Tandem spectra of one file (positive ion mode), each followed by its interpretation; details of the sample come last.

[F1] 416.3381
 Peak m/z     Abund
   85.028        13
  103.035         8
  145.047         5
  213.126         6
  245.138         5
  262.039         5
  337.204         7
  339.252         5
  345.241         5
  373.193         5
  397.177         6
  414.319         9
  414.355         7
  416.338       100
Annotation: Lipid: CAR 16:0;O (C23H45NO5, [M+H]+). Observed at 5.5 min.
Peak formulas, by exact mass: 85.028: C4H5O2+; 213.126: C15H17O+; 245.138: C12H21O5+; 339.252: C20H35O4+; 416.338: C23H46NO5+ (precursor)

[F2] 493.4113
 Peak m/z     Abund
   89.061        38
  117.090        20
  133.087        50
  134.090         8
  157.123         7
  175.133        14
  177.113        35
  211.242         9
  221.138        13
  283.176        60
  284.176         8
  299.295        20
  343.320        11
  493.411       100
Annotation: C27H57O7+; most likely C27H56O7 as [M+H]+. No structure assigned. Likely class: Organooxygen compounds. Observed at 7.7 min.
Candidates for C27H56O7 [M+H]+, with the chance of each: CCCCCCCCCCCCCCCOCCOCCOCCOCCOCCOCCO, p=0.45; CC(C)CCCC(C)CCCC(C)CCOCCOCCOCCOCCOCCOCCO, p=0.04; not listed, p=0.51
Peak formulas, by exact mass: 117.090: C6H13O2+; 157.123: C9H17O2+; 175.133: C9H19O3+; 211.242: C15H31+; 283.176: C12H27O7+; 299.295: C19H39O2+; 343.320: C21H43O3+; 493.411: C27H57O7+ (precursor)

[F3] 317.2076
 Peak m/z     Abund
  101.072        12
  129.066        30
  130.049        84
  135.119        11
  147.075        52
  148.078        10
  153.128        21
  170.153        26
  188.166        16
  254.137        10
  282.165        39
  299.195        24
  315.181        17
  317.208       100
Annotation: C15H29N2O5+; most likely C15H28N2O5 as [M+H]+. No structure assigned. Likely class: Carboxylic acids and derivatives. Observed at 3.7 min.
Candidates for C15H28N2O5 [M+H]+, with the chance of each: 3-hydroxydecanoyl glutamine, CCCCCCCC(O)CC(=O)NC(CCC(N)=O)C(=O)O (in silico), p=0.09; NC(=O)CCC(NC(=O)CCCCCCCCCO)C(=O)O (in silico), p=0.04; not listed, p=0.87
Peak formulas, by exact mass: 101.072: C4H9N2O+; 129.066: C5H9N2O2+; 130.049: C5H8NO3+; 147.075: C5H11N2O3+; 153.128: C10H17O+; 170.153: C10H20NO+; 188.166: C10H22NO2+; 254.137: C13H20NO4+; 299.195: C15H27N2O4+; 317.208: C15H29N2O5+ (precursor)

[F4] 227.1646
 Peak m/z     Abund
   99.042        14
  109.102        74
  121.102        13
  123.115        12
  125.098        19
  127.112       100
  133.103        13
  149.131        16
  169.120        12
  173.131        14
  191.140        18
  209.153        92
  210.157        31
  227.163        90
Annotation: C13H23O3+; most likely C13H22O3 as [M+H]+. No structure assigned. Observed at 3.0 min.
Candidates for C13H22O3 [M+H]+, with the chance of each: 6,6-dimethyl-2,5,10-undecanetrione, CC(=O)CCCC(C)(C)C(=O)CCC(C)=O, p=0.24; not listed, p=0.76
Peak formulas, by exact mass: 109.102: C8H13+; 121.102: C9H13+; 123.115: C9H15+; 125.098: C8H13O+; 127.112: C8H15O+; 149.131: C11H17+; 173.131: C13H17+; 209.153: C13H21O2+; 227.163: C13H23O3+ (precursor)

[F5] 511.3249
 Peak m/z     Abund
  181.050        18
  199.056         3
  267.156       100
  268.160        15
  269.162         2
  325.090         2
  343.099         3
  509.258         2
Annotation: Composition C26H48NaO8+; not identified further. Observed at 3.0 min.
Peak formulas, by exact mass: 181.050: C9H9O4+

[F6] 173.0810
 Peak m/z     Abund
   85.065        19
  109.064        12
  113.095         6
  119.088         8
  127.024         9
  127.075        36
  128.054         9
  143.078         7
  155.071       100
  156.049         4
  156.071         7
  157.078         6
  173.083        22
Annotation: C8H13O4+; most likely C8H12O4 as [M+H]+. No structure assigned. Observed at 2.9 min.
Peak formulas, by exact mass: 85.065: C5H9O+; 109.064: C7H9O+; 127.075: C7H11O2+; 155.071: C8H11O3+; 173.083: C8H13O4+ (precursor)

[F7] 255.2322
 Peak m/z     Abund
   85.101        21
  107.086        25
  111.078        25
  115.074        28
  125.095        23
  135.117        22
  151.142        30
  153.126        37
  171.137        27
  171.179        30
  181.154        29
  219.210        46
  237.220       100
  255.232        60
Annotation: Composition C16H31O2+; not identified further. Observed at 7.2 min.
Peak formulas, by exact mass: 85.101: C6H13+; 107.086: C8H11+; 115.074: C6H11O2+; 125.095: C8H13O+; 135.117: C10H15+; 153.126: C10H17O+; 171.137: C10H19O2+; 219.210: C16H27+; 237.220: C16H29O+; 255.232: C16H31O2+ (precursor)

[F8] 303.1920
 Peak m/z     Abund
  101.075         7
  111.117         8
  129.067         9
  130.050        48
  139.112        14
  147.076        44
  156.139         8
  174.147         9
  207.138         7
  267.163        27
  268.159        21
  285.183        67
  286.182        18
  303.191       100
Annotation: C14H27N2O5+; most likely C14H26N2O5 as [M+H]+. No structure assigned. Likely class: Carboxylic acids and derivatives. Observed at 3.2 min.
Peak formulas, by exact mass: 111.117: C8H15+; 129.067: C5H9N2O2+; 130.050: C5H8NO3+; 139.112: C9H15O+; 147.076: C5H11N2O3+; 156.139: C9H18NO+; 174.147: C9H20NO2+; 207.138: C13H19O2+; 285.183: C14H25N2O4+; 303.191: C14H27N2O5+ (precursor)

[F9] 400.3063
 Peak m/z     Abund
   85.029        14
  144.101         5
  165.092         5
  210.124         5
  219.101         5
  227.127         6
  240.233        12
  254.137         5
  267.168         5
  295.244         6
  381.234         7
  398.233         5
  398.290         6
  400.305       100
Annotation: Fragments are those of a acylcarnitine. Mass fits CAR 15:1;O, C22H41NO5, as [M+H]+. Observed at 4.5 min.
Peak formulas, by exact mass: 85.029: C4H5O2+; 144.101: C7H14NO2+; 165.092: C10H13O2+; 219.101: C13H15O3+; 227.127: C12H19O4+; 240.233: C15H30NO+; 400.305: C22H42NO5+ (precursor)

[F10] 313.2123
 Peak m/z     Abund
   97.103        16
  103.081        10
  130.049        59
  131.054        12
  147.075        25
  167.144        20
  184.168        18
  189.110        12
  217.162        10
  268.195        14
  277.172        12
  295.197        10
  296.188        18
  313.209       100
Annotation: C16H29N2O4+; most likely C16H28N2O4 as [M+H]+. No structure assigned. Likely class: Carboxylic acids and derivatives. Observed at 4.4 min.
Peak formulas, by exact mass: 97.103: C7H13+; 130.049: C5H8NO3+; 147.075: C5H11N2O3+; 167.144: C11H19O+; 184.168: C11H22NO+; 189.110: C9H17O4+; 296.188: C16H26NO4+; 313.209: C16H29N2O4+ (precursor)

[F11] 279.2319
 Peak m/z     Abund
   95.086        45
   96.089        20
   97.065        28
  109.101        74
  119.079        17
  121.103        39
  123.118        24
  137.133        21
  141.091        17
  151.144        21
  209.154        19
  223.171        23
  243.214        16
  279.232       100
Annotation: Composition C18H31O2+; not identified further. Observed at 5.9 min.
Peak formulas, by exact mass: 95.086: C7H11+; 97.065: C6H9O+; 109.101: C8H13+; 121.103: C9H13+; 123.118: C9H15+; 137.133: C10H17+; 141.091: C8H13O2+; 209.154: C13H21O2+; 223.171: C14H23O2+; 279.232: C18H31O2+ (precursor)

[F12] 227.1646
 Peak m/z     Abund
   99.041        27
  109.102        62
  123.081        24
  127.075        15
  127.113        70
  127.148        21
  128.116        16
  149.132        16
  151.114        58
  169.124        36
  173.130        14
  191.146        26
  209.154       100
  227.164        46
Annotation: Composition C13H23O3+; not identified further. Observed at 2.9 min.
Peak formulas, by exact mass: 109.102: C8H13+; 123.081: C8H11O+; 127.075: C7H11O2+; 127.113: C8H15O+; 127.148: C9H19+; 149.132: C11H17+; 151.114: C10H15O+; 169.124: C10H17O2+; 209.154: C13H21O2+; 227.164: C13H23O3+ (precursor)

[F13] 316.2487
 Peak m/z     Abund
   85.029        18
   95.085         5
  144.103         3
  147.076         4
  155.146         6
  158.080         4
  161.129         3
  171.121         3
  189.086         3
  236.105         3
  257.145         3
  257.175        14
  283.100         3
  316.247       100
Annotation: Fragments are those of a acylcarnitine. Mass fits CAR 10:0, C17H33NO4, as [M+H]+. Branching and the place of the chain on the backbone are not determined. Observed at 4.4 min.
Peak formulas, by exact mass: 85.029: C4H5O2+; 95.085: C7H11+; 144.103: C7H14NO2+; 158.080: C7H12NO3+; 257.175: C14H25O4+; 316.247: C17H34NO4+ (precursor)

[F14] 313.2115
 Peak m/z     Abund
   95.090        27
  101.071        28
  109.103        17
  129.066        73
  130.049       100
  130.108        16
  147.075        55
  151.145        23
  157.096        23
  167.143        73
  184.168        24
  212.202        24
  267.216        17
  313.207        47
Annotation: C16H29N2O4+; most likely C16H28N2O4 as [M+H]+. No structure assigned. Likely class: Carboxylic acids and derivatives. Observed at 4.4 min.
Peak formulas, by exact mass: 101.071: C4H9N2O+; 109.103: C8H13+; 129.066: C5H9N2O2+; 130.049: C5H8NO3+; 147.075: C5H11N2O3+; 157.096: C7H13N2O2+; 167.143: C11H19O+; 184.168: C11H22NO+; 212.202: C13H26NO+

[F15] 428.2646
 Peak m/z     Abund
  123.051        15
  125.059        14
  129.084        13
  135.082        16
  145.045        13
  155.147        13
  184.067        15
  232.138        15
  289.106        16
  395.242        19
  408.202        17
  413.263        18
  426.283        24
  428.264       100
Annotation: Not annotated. Observed at 3.5 min.

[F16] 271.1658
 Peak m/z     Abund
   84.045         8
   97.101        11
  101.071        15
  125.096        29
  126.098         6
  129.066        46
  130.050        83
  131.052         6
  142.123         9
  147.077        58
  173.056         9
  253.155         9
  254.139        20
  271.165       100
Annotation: Composition C13H23N2O4+; not identified further. Likely class: Carboxylic acids and derivatives. Observed at 3.1 min.
Peak formulas, by exact mass: 84.045: C4H6NO+; 97.101: C7H13+; 101.071: C4H9N2O+; 125.096: C8H13O+; 129.066: C5H9N2O2+; 130.050: C5H8NO3+; 142.123: C8H16NO+; 147.077: C5H11N2O3+; 173.056: C6H9N2O4+; 253.155: C13H21N2O3+; 254.139: C13H20NO4+; 271.165: C13H23N2O4+ (precursor)

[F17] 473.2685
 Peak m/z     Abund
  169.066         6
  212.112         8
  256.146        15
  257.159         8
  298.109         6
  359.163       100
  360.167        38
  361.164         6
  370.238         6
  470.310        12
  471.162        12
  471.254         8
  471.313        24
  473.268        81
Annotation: Unassigned. Observed at 4.1 min.

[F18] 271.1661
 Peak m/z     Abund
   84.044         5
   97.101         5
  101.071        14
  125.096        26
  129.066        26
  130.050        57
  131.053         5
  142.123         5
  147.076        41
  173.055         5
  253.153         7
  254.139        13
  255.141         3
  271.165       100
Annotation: FA 8:1 amide of glutamine, C13H22N2O4, [M+H]+ (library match). The chain is known only by its carbons and double bonds. Class: N-acyl amide. Observed at 3.1 min.
Peak formulas, by exact mass: 84.044: C4H6NO+; 97.101: C7H13+; 101.071: C4H9N2O+; 125.096: C8H13O+; 129.066: C5H9N2O2+; 130.050: C5H8NO3+; 142.123: C8H16NO+; 147.076: C5H11N2O3+; 253.153: C13H21N2O3+; 254.139: C13H20NO4+; 271.165: C13H23N2O4+ (precursor)

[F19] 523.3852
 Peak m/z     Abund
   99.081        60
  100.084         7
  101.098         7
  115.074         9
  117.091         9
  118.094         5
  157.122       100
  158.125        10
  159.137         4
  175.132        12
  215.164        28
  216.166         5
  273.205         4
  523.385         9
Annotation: Composition C27H55O9+; not identified further. Likely class: Organooxygen compounds. Observed at 5.6 min.
Peak formulas, by exact mass: 99.081: C6H11O+; 115.074: C6H11O2+; 117.091: C6H13O2+; 157.122: C9H17O2+; 175.132: C9H19O3+; 215.164: C12H23O3+; 523.385: C27H55O9+ (precursor)

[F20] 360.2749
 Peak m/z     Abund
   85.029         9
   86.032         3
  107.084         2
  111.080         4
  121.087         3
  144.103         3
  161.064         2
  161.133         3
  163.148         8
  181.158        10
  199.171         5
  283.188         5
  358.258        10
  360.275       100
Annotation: Fragments are those of a acylcarnitine. Mass fits CAR 12:0;O, C19H37NO5, as [M+H]+. Observed at 4.0 min.
Peak formulas, by exact mass: 85.029: C4H5O2+; 107.084: C8H11+; 111.080: C7H11O+; 121.087: C5H13O3+; 144.103: C7H14NO2+; 161.133: C12H17+; 163.148: C12H19+; 181.158: C12H21O+; 199.171: C12H23O2+; 283.188: C16H27O4+; 360.275: C19H38NO5+ (precursor)

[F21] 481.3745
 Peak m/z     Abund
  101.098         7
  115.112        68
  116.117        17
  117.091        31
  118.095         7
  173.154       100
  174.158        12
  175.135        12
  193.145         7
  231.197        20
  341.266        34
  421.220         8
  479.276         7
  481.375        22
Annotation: C25H53O8+; most likely C25H52O8 as [M+H]+. No structure assigned. Likely class: Organooxygen compounds. Observed at 6.0 min.
Candidates for C25H52O8 [M+H]+, with the chance of each: CCCCOCC(C)OCC(C)OCC(C)OCC(C)OCC(C)OCC(C)OCC(C)O, p=0.15; CC(C)COC(C)COC(C)COC(C)COC(C)COC(C)COC(C)COC(C)CO, p=0.15; CCCCOC(C)COC(C)COC(C)COC(C)COC(C)COC(C)COC(C)CO, p=0.06; CCC(C)OCC(C)OCC(C)OCC(C)OCC(C)OCC(C)OCC(C)OCC(C)O, p=0.04; not listed, p=0.60
Peak formulas, by exact mass: 101.098: C6H13O+; 115.112: C7H15O+; 117.091: C6H13O2+; 173.154: C10H21O2+; 175.135: C9H19O3+; 193.145: C9H21O4+; 231.197: C13H27O3+; 481.375: C25H53O8+ (precursor)

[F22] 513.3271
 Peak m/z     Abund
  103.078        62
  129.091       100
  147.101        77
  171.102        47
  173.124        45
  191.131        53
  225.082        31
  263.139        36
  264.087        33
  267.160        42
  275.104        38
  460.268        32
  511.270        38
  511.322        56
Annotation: No annotation. Observed at 3.7 min.

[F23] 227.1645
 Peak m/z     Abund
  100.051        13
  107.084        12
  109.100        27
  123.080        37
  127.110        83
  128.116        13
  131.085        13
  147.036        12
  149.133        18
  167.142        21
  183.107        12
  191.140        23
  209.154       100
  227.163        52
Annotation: Composition C13H23O3+; not identified further. Observed at 2.9 min.
Peak formulas, by exact mass: 107.084: C8H11+; 109.100: C8H13+; 123.080: C8H11O+; 127.110: C8H15O+; 131.085: C10H11+; 149.133: C11H17+; 167.142: C11H19O+; 209.154: C13H21O2+; 227.163: C13H23O3+ (precursor)

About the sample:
Sample origin: Homo sapiens
MS platform: maXis
Study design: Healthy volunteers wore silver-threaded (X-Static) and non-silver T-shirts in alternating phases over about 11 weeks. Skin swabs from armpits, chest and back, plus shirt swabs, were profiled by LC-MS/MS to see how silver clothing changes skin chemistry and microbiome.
Preparation in this study: Swabs extracted in 50:50 ethanol-water, dried and resuspended with internal standards; UPLC C18 reverse phase, Maxis Impact II QTOF, positive ESI, data-dependent MS/MS.
Method: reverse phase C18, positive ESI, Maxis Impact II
Time: Week 8
Clinical group: healthy
Material: skin swab, armpit
Study: Lululemon clothes study
